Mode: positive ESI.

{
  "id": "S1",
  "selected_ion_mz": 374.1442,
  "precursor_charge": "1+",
  "peaks": [[69.0343,3],[69.0705,2],[70.0659,7],[72.0815,13],[84.0451,6],[84.0815,7],[85.0291,16,"C4H5O2+"],[86.0970,24],[89.0392,4],[97.0289,4],[102.0553,2],[117.0337,14,"C8H5O+"],[127.0389,3],[129.1023,2],[135.0441,2],[144.0654,4],[145.0284,41,"C9H5O2+"],[149.0598,8,"C9H9O2+"],[162.0761,9,"C6H12NO4+"],[163.0388,4],[177.0547,100,"C10H9O3+"],[178.0577,3],[185.1648,8],[195.0652,48,"C10H11O4+"],[213.1599,2]]
}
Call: Ion formula C16H24NO9+; adduct and structure open. Likely class: Organooxygen compounds. Collision energy 27.5.

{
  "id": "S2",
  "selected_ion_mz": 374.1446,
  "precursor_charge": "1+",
  "peaks": [[55.0186,11,"C3H3O+"],[69.0343,30,"C4H5O+"],[70.0659,40],[72.0815,14],[73.0292,9,"C3H5O2+"],[81.0341,29,"C5H5O+"],[84.0814,19],[85.0291,94,"C4H5O2+"],[86.0971,47],[87.0083,31,"C3H3O3+"],[91.0549,9,"C7H7+"],[97.0289,39,"C5H5O2+"],[99.0445,14,"C5H7O2+"],[105.0186,35,"C3H5O4+"],[109.0287,30,"C6H5O2+"],[117.0338,23,"C8H5O+"],[120.0810,17],[127.0392,78,"C6H7O3+"],[129.1023,12],[145.0285,51,"C9H5O2+"],[145.0495,42,"C6H9O4+"],[149.0595,9,"C9H9O2+"],[159.0290,25,"C6H7O5+"],[167.0700,16,"C9H11O3+"],[177.0547,100,"C10H9O3+"],[231.0498,13,"C9H11O7+"],[283.0706,12],[342.1039,10]]
}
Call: Ion formula C16H24NO9+; adduct and structure open. Collision energy 27.5.

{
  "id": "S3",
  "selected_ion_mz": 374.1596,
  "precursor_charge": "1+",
  "peaks": [[70.0658,2],[85.0291,5,"C4H5O2+"],[86.0970,4],[87.0081,2],[89.0391,8,"C7H5+"],[91.0547,2],[105.0188,2],[109.0286,2],[117.0338,25,"C8H5O+"],[127.0392,4,"C6H7O3+"],[134.0362,2],[145.0284,58,"C9H5O2+"],[145.0495,3],[149.0597,7,"C9H9O2+"],[177.0546,100,"C10H9O3+"],[178.0583,3],[207.0656,3]]
}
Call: Ion formula C20H24NO6+; adduct and structure open. Likely class: Cinnamic acids and derivatives. Collision energy 27.5.

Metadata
Study organism: Portulaca oleracea
Instrument: Q Exactive
Data set: Reference metabolome of Portulaca oleracea, several tissues, redundant spectra removed
